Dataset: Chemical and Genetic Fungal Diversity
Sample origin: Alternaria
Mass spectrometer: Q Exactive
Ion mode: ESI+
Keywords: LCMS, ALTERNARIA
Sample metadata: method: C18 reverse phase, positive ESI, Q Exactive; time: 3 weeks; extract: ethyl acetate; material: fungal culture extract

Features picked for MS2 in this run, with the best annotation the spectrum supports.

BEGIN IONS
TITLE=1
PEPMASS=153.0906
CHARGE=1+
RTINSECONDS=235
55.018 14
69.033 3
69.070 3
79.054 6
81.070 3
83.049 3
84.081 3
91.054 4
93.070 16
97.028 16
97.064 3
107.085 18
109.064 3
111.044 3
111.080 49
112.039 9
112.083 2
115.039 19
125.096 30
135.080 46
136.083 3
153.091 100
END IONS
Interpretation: Composition C9H13O2+; not identified further.
Fragment ions: 153.091 = precursor; 135.080 = C9H11O+ (loss of H2O); 125.096 = C8H13O+ (loss of CO); 111.080 = C7H11O+ (loss of C2H2O); 111.044 = C6H7O2+ (loss of C3H6); 109.064 = C7H9O+ (loss of C2H4O); 107.085 = C8H11+ (loss of CH2O2); 97.064 = C6H9O+ (loss of C3H4O); 97.028 = C5H5O2+ (loss of C4H8); 93.070 = C7H9+ (loss of C2H4O2); 91.054 = C7H7+ (loss of C2H6O2); 83.049 = C5H7O+ (loss of C4H6O); 81.070 = C6H9+ (loss of C3H4O2); 79.054 = C6H7+ (loss of C3H6O2); 69.070 = C5H9+ (loss of C4H4O2); 69.033 = C4H5O+ (loss of C5H8O); 55.018 = C3H3O+ (loss of C6H10O)

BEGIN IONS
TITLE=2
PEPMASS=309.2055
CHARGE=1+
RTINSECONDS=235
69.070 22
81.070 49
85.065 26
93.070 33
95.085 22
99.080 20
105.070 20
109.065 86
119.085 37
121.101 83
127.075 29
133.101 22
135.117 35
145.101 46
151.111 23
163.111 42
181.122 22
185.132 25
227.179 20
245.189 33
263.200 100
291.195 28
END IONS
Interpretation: Composition C18H29O4+; not identified further.
Fragment ions: 291.195 = C18H27O3+ (loss of H2O); 263.200 = C17H27O2+ (loss of CH2O2); 245.189 = C17H25O+ (loss of CH2O2 + H2O); 227.179 = C17H23+ (loss of CH6O4); 181.122 = C11H17O2+ (loss of C7H12O2); 163.111 = C11H15O+ (loss of C7H14O3); 151.111 = C10H15O+ (loss of C8H14O3); 145.101 = C11H13+ (loss of C7H16O4); 135.117 = C10H15+ (loss of C8H14O4); 133.101 = C10H13+ (loss of C8H16O4); 127.075 = C7H11O2+ (loss of C11H18O2); 121.101 = C9H13+ (loss of C9H16O4); 119.085 = C9H11+ (loss of C9H18O4); 109.065 = C7H9O+; 105.070 = C8H9+; 99.080 = C6H11O+; 95.085 = C7H11+; 93.070 = C7H9+; 85.065 = C5H9O+; 81.070 = C6H9+; 69.070 = C5H9+

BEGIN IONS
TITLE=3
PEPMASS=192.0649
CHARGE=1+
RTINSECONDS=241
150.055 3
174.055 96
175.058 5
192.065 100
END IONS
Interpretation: Composition C10H10NO3+; not identified further.
Fragment ions: 192.065 = precursor; 174.055 = C10H8NO2+ (loss of H2O)

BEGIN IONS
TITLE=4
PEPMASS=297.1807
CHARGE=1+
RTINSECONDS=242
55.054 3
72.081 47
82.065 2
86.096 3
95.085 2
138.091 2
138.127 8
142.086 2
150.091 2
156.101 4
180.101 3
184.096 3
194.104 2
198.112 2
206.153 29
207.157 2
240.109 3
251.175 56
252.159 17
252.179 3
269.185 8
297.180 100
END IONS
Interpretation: Composition C15H25N2O4+; not identified further.
Fragment ions: 297.180 = precursor; 269.185 = C14H25N2O3+ (loss of CO); 252.159 = C14H22NO3+ (loss of CH3NO); 251.175 = C14H23N2O2+ (loss of CH2O2); 206.153 = C13H20NO+ (loss of C2H5NO3); 184.096 = C9H14NO3+ (loss of C6H11NO); 180.101 = C10H14NO2+ (loss of C5H11NO2); 156.101 = C8H14NO2+ (loss of C7H11NO2); 138.127 = C9H16N+ (loss of C6H9NO4); 138.091 = C8H12NO+ (loss of C7H13NO3); 86.096 = C5H12N+; 82.065 = C5H8N+; 72.081 = C4H10N+; 55.054 = C4H7+

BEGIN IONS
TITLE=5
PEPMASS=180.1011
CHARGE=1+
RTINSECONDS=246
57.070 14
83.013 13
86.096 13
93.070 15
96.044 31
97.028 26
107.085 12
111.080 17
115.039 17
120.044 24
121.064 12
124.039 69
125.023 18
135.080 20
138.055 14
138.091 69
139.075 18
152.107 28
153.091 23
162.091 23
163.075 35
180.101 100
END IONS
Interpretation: Best ion formula, uncertain: C10H14NO2+.
Fragment ions: 180.101 = precursor; 163.075 = C10H11O2+ (loss of NH3); 162.091 = C10H12NO+ (loss of H2O); 153.091 = C9H13O2+ (loss of HCN); 152.107 = C9H14NO+ (loss of CO); 139.075 = C8H11O2+ (loss of C2H3N); 138.091 = C8H12NO+ (loss of C2H2O); 138.055 = C7H8NO2+ (loss of C3H6); 135.080 = C9H11O+ (loss of CH3NO); 124.039 = C6H6NO2+ (loss of C4H8); 121.064 = C8H9O+ (loss of C2H5NO); 120.044 = C7H6NO+ (loss of C3H8O); 111.080 = C7H11O+ (loss of C3H3NO); 107.085 = C8H11+ (loss of C2H3NO2); 97.028 = C5H5O2+ (loss of C5H9N); 96.044 = C5H6NO+ (loss of C5H8O); 93.070 = C7H9+ (loss of C3H5NO2); 83.013 = C4H3O2+ (loss of C6H11N); 57.070 = C4H9+ (loss of C6H5NO2)

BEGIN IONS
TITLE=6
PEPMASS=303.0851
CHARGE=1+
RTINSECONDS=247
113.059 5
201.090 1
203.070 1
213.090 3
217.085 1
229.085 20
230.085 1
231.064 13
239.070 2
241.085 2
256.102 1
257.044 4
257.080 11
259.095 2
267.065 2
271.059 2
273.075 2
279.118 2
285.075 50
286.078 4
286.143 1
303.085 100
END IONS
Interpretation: C16H15O6+; most likely C16H14O6 as [M+H]+. No structure assigned.
Fragment ions: 303.085 = precursor; 285.075 = C16H13O5+ (loss of H2O); 267.065 = C16H11O4+ (loss of 2 H2O); 257.080 = C15H13O4+ (loss of CH2O2); 257.044 = C14H9O5+ (loss of C2H6O); 241.085 = C15H13O3+ (loss of CH2O3); 239.070 = C15H11O3+ (loss of CH2O2 + H2O); 231.064 = C13H11O4+ (loss of C3H4O2); 229.085 = C14H13O3+ (loss of C2H2O3); 213.090 = C14H13O2+ (loss of C2H2O4); 113.059 = C6H9O2+ (loss of C10H6O4)

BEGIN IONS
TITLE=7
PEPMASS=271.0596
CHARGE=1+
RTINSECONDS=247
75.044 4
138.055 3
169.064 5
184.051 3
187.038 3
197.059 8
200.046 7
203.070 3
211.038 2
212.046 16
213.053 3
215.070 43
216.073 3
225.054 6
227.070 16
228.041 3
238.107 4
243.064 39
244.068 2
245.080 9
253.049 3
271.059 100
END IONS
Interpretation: Composition C15H11O5+; not identified further.
Fragment ions: 271.059 = precursor; 253.049 = C15H9O4+ (loss of H2O); 243.064 = C14H11O4+ (loss of CO); 227.070 = C14H11O3+ (loss of CO2); 225.054 = C14H9O3+ (loss of CH2O2); 215.070 = C13H11O3+ (loss of C2O2); 212.046 = C13H8O3+•; 211.038 = C13H7O3+ (loss of C2H4O2); 200.046 = C12H8O3+•; 197.059 = C13H9O2+ (loss of C2H2O3); 187.038 = C11H7O3+ (loss of C4H4O2); 169.064 = C12H9O+ (loss of C3H2O4)

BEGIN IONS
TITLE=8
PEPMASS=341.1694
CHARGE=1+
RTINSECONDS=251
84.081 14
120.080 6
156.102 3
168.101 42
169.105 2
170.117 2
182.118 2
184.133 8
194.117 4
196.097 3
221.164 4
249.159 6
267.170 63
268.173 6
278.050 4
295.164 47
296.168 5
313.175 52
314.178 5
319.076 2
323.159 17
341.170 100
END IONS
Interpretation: C16H25N2O6+; most likely C16H24N2O6 as [M+H]+. No structure assigned.
Fragment ions: 341.170 = precursor; 323.159 = C16H23N2O5+ (loss of H2O); 313.175 = C15H25N2O5+ (loss of CO); 295.164 = C15H23N2O4+ (loss of CH2O2); 267.170 = C14H23N2O3+ (loss of C2H2O3); 249.159 = C14H21N2O2+ (loss of C2H4O4); 221.164 = C13H21N2O+ (loss of C3H4O5); 196.097 = C10H14NO3+ (loss of C6H11NO3); 194.117 = C11H16NO2+ (loss of C5H9NO4); 184.133 = C10H18NO2+ (loss of C6H7NO4); 168.101 = C9H14NO2+ (loss of C7H11NO4); 156.102 = C8H14NO2+ (loss of C8H11NO4); 120.080 = C8H10N+; 84.081 = C5H10N+

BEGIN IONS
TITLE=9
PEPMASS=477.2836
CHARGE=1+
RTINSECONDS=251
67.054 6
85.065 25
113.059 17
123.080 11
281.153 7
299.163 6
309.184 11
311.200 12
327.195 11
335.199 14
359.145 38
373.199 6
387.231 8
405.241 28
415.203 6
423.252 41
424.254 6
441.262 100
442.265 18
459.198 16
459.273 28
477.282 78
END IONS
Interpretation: Composition C27H41O7+; not identified further.
Fragment ions: 477.282 = precursor; 459.273 = C27H39O6+ (loss of H2O); 441.262 = C27H37O5+ (loss of 2 H2O); 423.252 = C27H35O4+ (loss of 3 H2O); 405.241 = C27H33O3+ (loss of H8O4); 387.231 = C27H31O2+ (loss of H10O5); 373.199 = C22H29O5+ (loss of C5H12O2); 327.195 = C21H27O3+ (loss of C6H14O4); 311.200 = C21H27O2+ (loss of C6H14O5); 299.163 = C19H23O3+ (loss of C8H18O4); 123.080 = C8H11O+; 113.059 = C6H9O2+; 85.065 = C5H9O+; 67.054 = C5H7+

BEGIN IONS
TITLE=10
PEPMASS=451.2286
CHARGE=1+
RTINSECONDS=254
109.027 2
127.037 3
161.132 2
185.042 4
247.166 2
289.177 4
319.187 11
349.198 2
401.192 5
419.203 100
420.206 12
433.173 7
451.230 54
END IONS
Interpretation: C22H36NaO8+; most likely C22H36O8 as [M+Na]+. No structure assigned.
Fragment ions: 451.230 = precursor; 419.203 = C21H32NaO7+ (loss of CH4O); 319.187 = C17H28NaO4+ (loss of C5H8O4); 289.177 = C16H26NaO3+ (loss of C6H10O5); 185.042 = C6H10NaO5+

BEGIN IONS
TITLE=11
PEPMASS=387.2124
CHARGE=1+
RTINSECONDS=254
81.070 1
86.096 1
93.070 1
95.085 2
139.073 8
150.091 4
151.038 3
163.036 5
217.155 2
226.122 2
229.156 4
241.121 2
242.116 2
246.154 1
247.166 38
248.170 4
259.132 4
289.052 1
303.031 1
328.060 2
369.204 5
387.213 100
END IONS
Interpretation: C21H32NaO5+; most likely C21H32O5 as [M+Na]+. No structure assigned.
Fragment ions: 387.213 = precursor; 369.204 = C21H30NaO4+ (loss of H2O); 259.132 = C16H19O3+ (loss of C5H13NaO2); 247.166 = C14H24NaO2+ (loss of C7H8O3); 229.156 = C14H22NaO+ (loss of C7H10O4); 217.155 = C13H22NaO+ (loss of C8H10O4); 163.036 = C7H8NaO3+; 151.038 = C8H7O3+; 139.073 = C6H12NaO2+; 95.085 = C7H11+

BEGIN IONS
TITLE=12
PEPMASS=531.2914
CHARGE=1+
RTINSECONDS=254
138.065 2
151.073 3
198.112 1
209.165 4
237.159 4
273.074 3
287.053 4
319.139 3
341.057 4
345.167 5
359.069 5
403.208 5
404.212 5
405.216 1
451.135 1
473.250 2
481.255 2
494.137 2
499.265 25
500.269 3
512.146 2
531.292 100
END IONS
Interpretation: C28H44NaO8+; most likely C28H44O8 as [M+Na]+. No structure assigned. Class: Steroids and steroid derivatives.
Fragment ions: 531.292 = precursor; 499.265 = C27H40NaO7+ (loss of CH4O); 473.250 = C25H38NaO7+ (loss of C3H6O); 403.208 = C21H32NaO6+ (loss of C7H12O2); 345.167 = C18H26NaO5+ (loss of C10H18O3); 273.074 = C13H14NaO5+; 151.073 = C7H12NaO2+
